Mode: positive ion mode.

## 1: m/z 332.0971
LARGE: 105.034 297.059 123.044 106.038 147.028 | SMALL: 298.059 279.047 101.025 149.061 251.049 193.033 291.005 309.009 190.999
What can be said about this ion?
Likely formula C13H14O9 ([M+NH4]+, ion C13H18NO9+). Confidence 0.96. Retention 1.2 min.
Possible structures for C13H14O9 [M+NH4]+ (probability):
- 2-benzoyloxy-3,4,5-trihydroxyhexanedioic acid, O=C(OC(C(=O)O)C(O)C(O)C(O)C(=O)O)c1ccccc1, p=0.50
- O=C(OC(C(O)C(=O)O)C(O)C(O)C(=O)O)c1ccccc1 (in silico), p=0.04
- not listed, p=0.46

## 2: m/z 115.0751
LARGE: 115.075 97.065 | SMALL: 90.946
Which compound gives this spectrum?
Likely formula C6H10O2 ([M+H]+, ion C6H11O2+). Confidence 0.92. Retention 1.3 min.
Possible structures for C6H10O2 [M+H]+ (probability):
- Hexane-2,5-dione, CC(=O)CCC(C)=O, p=0.18
- 5-Hexanolide, CC1CCCC(=O)O1, p=0.04
- Gamma-Caprolactone, CCC1CCC(=O)O1, p=0.03
- not listed, p=0.75

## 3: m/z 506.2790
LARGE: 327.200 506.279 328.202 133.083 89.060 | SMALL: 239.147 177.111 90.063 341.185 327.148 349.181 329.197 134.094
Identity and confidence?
Likely formula C20H40O13 ([M+NH4]+, ion C20H44NO13+). Confidence 0.91. Retention 1.5 min.
Possible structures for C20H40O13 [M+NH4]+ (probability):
- OCCOCCOCCOCCOCCOCCOCCOC1OC(CO)C(O)C(O)C1O (in silico), p=0.20
- not listed, p=0.80

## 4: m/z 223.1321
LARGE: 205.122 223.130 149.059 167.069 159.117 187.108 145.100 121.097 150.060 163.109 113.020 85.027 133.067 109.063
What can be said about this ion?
Peaks explained: 205.122 C13H17O2+, 167.069 C9H11O3+, 149.059 C9H9O2+. Ion formula C13H19O3+; adduct and structure open. Confidence 1.00. Retention 1.8 min.

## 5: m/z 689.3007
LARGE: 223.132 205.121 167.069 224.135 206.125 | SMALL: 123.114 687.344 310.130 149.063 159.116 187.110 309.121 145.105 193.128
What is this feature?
Ion formula C32H49O16+; adduct and structure open. This ion alone may not settle the call. Confidence 0.95. Retention 1.8 min.

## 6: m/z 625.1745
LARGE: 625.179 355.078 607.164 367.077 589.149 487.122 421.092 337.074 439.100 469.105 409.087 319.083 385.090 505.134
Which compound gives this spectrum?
Ion formula C28H33O16+; adduct and structure open. Confidence 0.95. Retention 1.9 min.

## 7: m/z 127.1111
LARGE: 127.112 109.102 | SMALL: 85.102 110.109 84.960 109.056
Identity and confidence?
Ion formula probably C8H15O+. Confidence 0.89. Retention 1.9 min.

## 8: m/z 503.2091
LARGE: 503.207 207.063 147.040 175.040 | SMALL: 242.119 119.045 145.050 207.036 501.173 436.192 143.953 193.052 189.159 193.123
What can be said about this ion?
Ion formula C21H36NaO12+; adduct and structure open. This ion alone may not settle the call. Confidence 0.92. Retention 2.0 min.

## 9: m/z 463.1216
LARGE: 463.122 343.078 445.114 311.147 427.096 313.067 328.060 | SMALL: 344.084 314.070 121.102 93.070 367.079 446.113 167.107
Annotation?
Peaks explained: 445.114 C22H21O10+, 343.078 C18H15O7+, 313.067 C17H13O6+. Ion formula C22H23O11+; adduct and structure open. Confidence 0.96. Retention 2.4 min.

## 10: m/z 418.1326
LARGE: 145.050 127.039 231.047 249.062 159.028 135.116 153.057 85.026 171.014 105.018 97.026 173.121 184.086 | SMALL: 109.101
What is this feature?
Ion formula C17H24NO11+; adduct and structure open. Confidence 1.00. Retention 2.4 min.

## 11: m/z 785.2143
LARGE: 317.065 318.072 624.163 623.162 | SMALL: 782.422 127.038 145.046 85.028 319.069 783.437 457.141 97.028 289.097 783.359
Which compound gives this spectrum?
Likely formula C34H40O21 ([M+H]+, ion C34H41O21+). Confidence 0.94. Retention 2.5 min.

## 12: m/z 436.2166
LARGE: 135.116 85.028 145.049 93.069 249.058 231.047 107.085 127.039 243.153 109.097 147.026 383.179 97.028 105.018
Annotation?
Fragments: 145.049 C6H9O4+, 135.116 C10H15+, 85.028 C4H5O2+. Ion formula C19H34NO10+; adduct and structure open. Confidence 0.98. Retention 2.5 min.

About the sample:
Organism: Citrus sinensis
Mass spectrometer: maXis 4G
Study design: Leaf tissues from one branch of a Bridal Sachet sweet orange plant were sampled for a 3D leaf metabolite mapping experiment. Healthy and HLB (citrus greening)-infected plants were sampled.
Sample: extract: ethanol (100%); material: leaf
Study: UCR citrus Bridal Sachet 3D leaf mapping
Keywords: citrus, orange, HLB, greening, leaf
MassIVE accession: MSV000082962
